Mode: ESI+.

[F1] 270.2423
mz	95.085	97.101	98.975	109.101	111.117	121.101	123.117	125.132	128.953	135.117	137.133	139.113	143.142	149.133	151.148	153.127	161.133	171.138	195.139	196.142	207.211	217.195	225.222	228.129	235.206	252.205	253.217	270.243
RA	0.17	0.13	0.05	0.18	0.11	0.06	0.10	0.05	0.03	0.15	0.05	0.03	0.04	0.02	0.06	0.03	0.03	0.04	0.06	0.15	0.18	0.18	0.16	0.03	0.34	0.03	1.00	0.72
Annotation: Ion formula C16H32NO2+; adduct and structure open. Confidence 0.99. It comes off at 550 s.
Peak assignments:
95.085 = C7H11+
97.101 = C7H13+
109.101 = C8H13+
111.117 = C8H15+
121.101 = C9H13+
123.117 = C9H15+
125.132 = C9H17+
135.117 = C10H15+
137.133 = C10H17+
151.148 = C11H19+
207.211 = C15H27+ (CH5NO2 lost)
217.195 = C16H25+ (2 H2O + NH3 lost)
225.222 = C15H29O+ (CH3NO lost)
235.206 = C16H27O+ (H2O + NH3 lost)
253.217 = C16H29O2+ (NH3 lost)
270.243 = C16H32NO2+ precursor

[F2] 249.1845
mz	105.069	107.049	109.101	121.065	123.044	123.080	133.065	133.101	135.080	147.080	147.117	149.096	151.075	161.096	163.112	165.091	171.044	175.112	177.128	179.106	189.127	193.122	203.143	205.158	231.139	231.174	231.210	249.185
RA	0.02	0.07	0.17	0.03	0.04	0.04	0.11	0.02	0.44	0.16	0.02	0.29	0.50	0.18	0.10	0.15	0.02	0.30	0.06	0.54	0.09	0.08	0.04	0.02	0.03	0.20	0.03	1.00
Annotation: Ion formula C16H25O2+; adduct and structure open. Confidence 1.00. It comes off at 583 s.
Peak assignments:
107.049 = C7H7O+
109.101 = C8H13+
121.065 = C8H9O+
123.044 = C7H7O2+
123.080 = C8H11O+
133.065 = C9H9O+
133.101 = C10H13+
135.080 = C9H11O+
147.080 = C10H11O+
147.117 = C11H15+
149.096 = C10H13O+
151.075 = C9H11O2+ (C7H14 lost)
161.096 = C11H13O+ (C5H12O lost)
163.112 = C11H15O+ (C5H10O lost)
165.091 = C10H13O2+ (C6H12 lost)
175.112 = C12H15O+ (C4H10O lost)
177.128 = C12H17O+ (C4H8O lost)
179.106 = C11H15O2+ (C5H10 lost)
189.127 = C13H17O+ (C3H8O lost)
193.122 = C12H17O2+ (C4H8 lost)
203.143 = C14H19O+ (C2H6O lost)
205.158 = C14H21O+ (C2H4O lost)
231.174 = C16H23O+ (H2O lost)
249.185 = C16H25O2+ precursor

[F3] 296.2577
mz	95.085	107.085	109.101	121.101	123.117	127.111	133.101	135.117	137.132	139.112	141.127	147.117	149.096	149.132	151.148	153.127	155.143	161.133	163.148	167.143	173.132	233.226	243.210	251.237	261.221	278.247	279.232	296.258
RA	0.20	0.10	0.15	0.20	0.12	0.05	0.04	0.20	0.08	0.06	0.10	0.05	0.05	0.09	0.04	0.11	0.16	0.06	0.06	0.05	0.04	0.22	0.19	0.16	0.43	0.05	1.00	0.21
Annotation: Ion formula C18H34NO2+; adduct and structure open. Confidence 1.00. It comes off at 617 s.
Peak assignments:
95.085 = C7H11+
107.085 = C8H11+
109.101 = C8H13+
121.101 = C9H13+
123.117 = C9H15+
127.111 = C8H15O+
133.101 = C10H13+
135.117 = C10H15+
137.132 = C10H17+
139.112 = C9H15O+
141.127 = C9H17O+
147.117 = C11H15+
149.096 = C10H13O+
149.132 = C11H17+
153.127 = C10H17O+
155.143 = C10H19O+
161.133 = C12H17+
163.148 = C12H19+
167.143 = C11H19O+
233.226 = C17H29+ (CH5NO2 lost)
243.210 = C18H27+ (2 H2O + NH3 lost)
251.237 = C17H31O+ (CH3NO lost)
261.221 = C18H29O+ (H2O + NH3 lost)
278.247 = C18H32NO+ (H2O lost)
279.232 = C18H31O2+ (NH3 lost)
296.258 = C18H34NO2+ precursor

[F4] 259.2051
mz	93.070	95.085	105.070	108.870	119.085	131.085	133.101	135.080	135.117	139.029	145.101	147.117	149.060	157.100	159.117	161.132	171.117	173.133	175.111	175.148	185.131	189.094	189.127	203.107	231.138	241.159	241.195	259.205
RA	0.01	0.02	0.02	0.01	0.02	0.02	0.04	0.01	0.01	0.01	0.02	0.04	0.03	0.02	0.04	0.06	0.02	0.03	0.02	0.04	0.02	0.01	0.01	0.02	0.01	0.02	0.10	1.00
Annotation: Ion formula C18H27O+; adduct and structure open. Confidence 1.00. It comes off at 592 s.
Peak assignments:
93.070 = C7H9+
95.085 = C7H11+
105.070 = C8H9+
119.085 = C9H11+
131.085 = C10H11+
133.101 = C10H13+
135.080 = C9H11O+
135.117 = C10H15+
145.101 = C11H13+
147.117 = C11H15+
159.117 = C12H15+
161.132 = C12H17+ (C6H10O lost)
171.117 = C13H15+ (C5H12O lost)
173.133 = C13H17+ (C5H10O lost)
175.111 = C12H15O+ (C6H12 lost)
175.148 = C13H19+ (C5H8O lost)
185.131 = C14H17+ (C4H10O lost)
189.127 = C13H17O+ (C5H10 lost)
241.195 = C18H25+ (H2O lost)
259.205 = C18H27O+ precursor

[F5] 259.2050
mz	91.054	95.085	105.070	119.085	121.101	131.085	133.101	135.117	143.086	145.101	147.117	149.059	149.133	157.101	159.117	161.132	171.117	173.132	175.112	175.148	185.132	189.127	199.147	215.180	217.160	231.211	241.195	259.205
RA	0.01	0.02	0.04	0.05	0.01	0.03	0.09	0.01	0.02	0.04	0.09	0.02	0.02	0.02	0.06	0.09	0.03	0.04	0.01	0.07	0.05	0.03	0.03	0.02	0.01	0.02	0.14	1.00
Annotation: Ion formula C18H27O+; adduct and structure open. Confidence 1.00. It comes off at 530 s.
Peak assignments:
91.054 = C7H7+
95.085 = C7H11+
105.070 = C8H9+
119.085 = C9H11+
121.101 = C9H13+
131.085 = C10H11+
133.101 = C10H13+
135.117 = C10H15+
143.086 = C11H11+
145.101 = C11H13+
147.117 = C11H15+
149.133 = C11H17+
157.101 = C12H13+
159.117 = C12H15+
161.132 = C12H17+ (C6H10O lost)
171.117 = C13H15+ (C5H12O lost)
173.132 = C13H17+ (C5H10O lost)
175.112 = C12H15O+ (C6H12 lost)
175.148 = C13H19+ (C5H8O lost)
185.132 = C14H17+ (C4H10O lost)
189.127 = C13H17O+ (C5H10 lost)
199.147 = C15H19+ (C3H8O lost)
215.180 = C16H23+ (C2H4O lost)
231.211 = C17H27+ (CO lost)
241.195 = C18H25+ (H2O lost)
259.205 = C18H27O+ precursor

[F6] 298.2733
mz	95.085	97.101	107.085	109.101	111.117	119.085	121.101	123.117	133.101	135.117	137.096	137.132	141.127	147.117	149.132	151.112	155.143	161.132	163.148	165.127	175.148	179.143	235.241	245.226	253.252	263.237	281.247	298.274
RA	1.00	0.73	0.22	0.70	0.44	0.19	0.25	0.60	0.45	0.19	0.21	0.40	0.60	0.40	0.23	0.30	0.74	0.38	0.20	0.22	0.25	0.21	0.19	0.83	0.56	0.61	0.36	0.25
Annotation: Ion formula C18H36NO2+; adduct and structure open. Confidence 0.98. It comes off at 600 s.
Peak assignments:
95.085 = C7H11+
97.101 = C7H13+
107.085 = C8H11+
109.101 = C8H13+
111.117 = C8H15+
119.085 = C9H11+
121.101 = C9H13+
123.117 = C9H15+
133.101 = C10H13+
135.117 = C10H15+
137.096 = C9H13O+
137.132 = C10H17+
141.127 = C9H17O+
147.117 = C11H15+
149.132 = C11H17+
151.112 = C10H15O+
155.143 = C10H19O+
161.132 = C12H17+
163.148 = C12H19+
235.241 = C17H31+ (CH5NO2 lost)
245.226 = C18H29+ (2 H2O + NH3 lost)
253.252 = C17H33O+ (CH3NO lost)
263.237 = C18H31O+ (H2O + NH3 lost)
281.247 = C18H33O2+ (NH3 lost)
298.274 = C18H36NO2+ precursor

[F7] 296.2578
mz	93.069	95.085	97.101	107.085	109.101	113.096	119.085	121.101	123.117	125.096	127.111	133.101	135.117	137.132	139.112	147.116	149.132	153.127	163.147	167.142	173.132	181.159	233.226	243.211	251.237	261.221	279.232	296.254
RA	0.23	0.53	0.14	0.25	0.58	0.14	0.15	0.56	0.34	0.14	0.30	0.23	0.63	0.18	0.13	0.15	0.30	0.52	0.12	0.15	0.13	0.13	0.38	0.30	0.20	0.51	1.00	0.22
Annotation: Ion formula C18H34NO2+; adduct and structure open. Confidence 1.00. It comes off at 539 s.
Peak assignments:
93.069 = C7H9+
95.085 = C7H11+
97.101 = C7H13+
107.085 = C8H11+
109.101 = C8H13+
113.096 = C7H13O+
119.085 = C9H11+
121.101 = C9H13+
123.117 = C9H15+
125.096 = C8H13O+
127.111 = C8H15O+
133.101 = C10H13+
135.117 = C10H15+
137.132 = C10H17+
139.112 = C9H15O+
147.116 = C11H15+
149.132 = C11H17+
153.127 = C10H17O+
163.147 = C12H19+
167.142 = C11H19O+
181.159 = C12H21O+
233.226 = C17H29+ (CH5NO2 lost)
243.211 = C18H27+ (2 H2O + NH3 lost)
251.237 = C17H31O+ (CH3NO lost)
261.221 = C18H29O+ (H2O + NH3 lost)
279.232 = C18H31O2+ (NH3 lost)

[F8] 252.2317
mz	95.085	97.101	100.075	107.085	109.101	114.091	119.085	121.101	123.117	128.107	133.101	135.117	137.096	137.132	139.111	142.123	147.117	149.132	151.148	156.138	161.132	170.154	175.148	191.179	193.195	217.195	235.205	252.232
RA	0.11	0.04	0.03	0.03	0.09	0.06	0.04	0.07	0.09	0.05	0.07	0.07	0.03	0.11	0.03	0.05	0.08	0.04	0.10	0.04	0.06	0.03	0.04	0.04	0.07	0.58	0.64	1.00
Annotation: Ion formula C16H30NO+; adduct and structure open. Class: Fatty Acyls. Confidence 0.98. It comes off at 614 s.
Peak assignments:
95.085 = C7H11+
97.101 = C7H13+
100.075 = C5H10NO+
107.085 = C8H11+
109.101 = C8H13+
114.091 = C6H12NO+
119.085 = C9H11+
121.101 = C9H13+
123.117 = C9H15+
128.107 = C7H14NO+
133.101 = C10H13+
135.117 = C10H15+
137.096 = C9H13O+
137.132 = C10H17+
139.111 = C9H15O+
142.123 = C8H16NO+
149.132 = C11H17+
151.148 = C11H19+
156.138 = C9H18NO+ (C7H12 lost)
170.154 = C10H20NO+ (C6H10 lost)
175.148 = C13H19+ (C3H11NO lost)
191.179 = C14H23+ (C2H7NO lost)
193.195 = C14H25+ (C2H5NO lost)
217.195 = C16H25+ (H2O + NH3 lost)
235.205 = C16H27O+ (NH3 lost)
252.232 = C16H30NO+ precursor

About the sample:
Sample origin: Homo sapiens
Mass spectrometer: LTQ Orbitrap Velos
Sample metadata: method: lipidomics, positive mode; treatment: MERS-CoV expressing RFP infection; time: 3 hours; material: Calu-3 2B4 cells
Title: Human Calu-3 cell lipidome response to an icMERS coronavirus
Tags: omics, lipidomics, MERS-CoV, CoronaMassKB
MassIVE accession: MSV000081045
